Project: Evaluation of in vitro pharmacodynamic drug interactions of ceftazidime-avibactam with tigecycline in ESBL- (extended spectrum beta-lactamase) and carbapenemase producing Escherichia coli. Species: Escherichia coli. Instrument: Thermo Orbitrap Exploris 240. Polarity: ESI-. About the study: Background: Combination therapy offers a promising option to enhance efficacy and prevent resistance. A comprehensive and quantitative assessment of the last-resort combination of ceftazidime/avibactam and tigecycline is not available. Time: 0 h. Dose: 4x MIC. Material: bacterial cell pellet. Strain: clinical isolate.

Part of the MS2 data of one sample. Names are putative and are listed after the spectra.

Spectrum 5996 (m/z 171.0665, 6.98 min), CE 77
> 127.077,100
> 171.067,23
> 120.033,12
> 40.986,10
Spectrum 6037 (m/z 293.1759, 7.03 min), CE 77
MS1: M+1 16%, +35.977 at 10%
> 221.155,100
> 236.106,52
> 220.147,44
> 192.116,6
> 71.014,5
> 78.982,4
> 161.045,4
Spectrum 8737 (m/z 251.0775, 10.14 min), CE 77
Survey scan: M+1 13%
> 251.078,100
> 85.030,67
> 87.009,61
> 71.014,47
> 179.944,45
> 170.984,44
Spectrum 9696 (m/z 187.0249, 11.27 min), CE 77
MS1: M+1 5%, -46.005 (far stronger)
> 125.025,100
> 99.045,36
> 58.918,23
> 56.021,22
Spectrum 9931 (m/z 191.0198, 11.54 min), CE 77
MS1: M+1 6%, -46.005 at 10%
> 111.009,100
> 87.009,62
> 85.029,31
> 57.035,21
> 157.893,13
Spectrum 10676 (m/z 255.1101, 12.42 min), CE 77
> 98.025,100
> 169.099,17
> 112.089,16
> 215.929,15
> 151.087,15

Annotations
5996 (171.0665): Ion C8H11O4-, likely [M-H]- of C8H12O4; structure open.
Possible structures for C8H12O4 [M-H]- (probability): 1,4-Cyclohexanedicarboxylic acid, O=C(O)C1CCC(C(=O)O)CC1 30% | something else 70%
Fragment ions: 171.067 = C8H11O4- precursor | 127.077 = C7H11O2- loss of CO2
6037 (293.1759): No confident match or formula.
8737 (251.0775): The ion is C9H15O8-.
Possible structures (probability): 4,6-O-Ethylidene-alpha-D-glucose, CC1OCC2OC(O)C(O)C(O)C2O1 as [M+HCOO]- 30% | COCOC1(C)OC(C(=O)O)C(O)C(O)C1O as [M-H]- 14% | 4,6,7,8-tetrahydroxy-5-methoxy-2-oxooctanoic acid, COC(C(O)CC(=O)C(=O)O)C(O)C(O)CO as [M-H]- 8% | COC(=O)C1(O)CC(O)C(O)C(O)C1 as [M+HCOO]- 7% | something else 41%
Fragment ions: 251.078 = C9H15O8- precursor | 87.009 = C3H3O3- | 85.030 = C4H5O2- | 71.014 = C3H3O2-
9696 (187.0249): The ion is C7H7O6-.
Fragment ions: 125.025 = C6H5O3- loss of CH2O3 | 99.045 = C5H7O2- loss of C2O4
9931 (191.0198): The ion is C6H7O7-.
Fragment ions: 111.009 = C5H3O3- loss of CH4O4 | 87.009 = C3H3O3- | 85.029 = C4H5O2- | 57.035 = C3H5O-
10676 (255.1101): The ion is C10H15N4O4-.
Possible structures for C10H16N4O4 [M-H]- (probability): NC(N)=NCCCC(C(=O)O)N1C(=O)CCC1=O 13% | something else 87%
Fragment ions: 169.099 = C8H13N2O2- loss of C2H2N2O2 | 151.087 = C8H11N2O- | 112.089 = C5H10N3- | 98.025 = C4H4NO2-
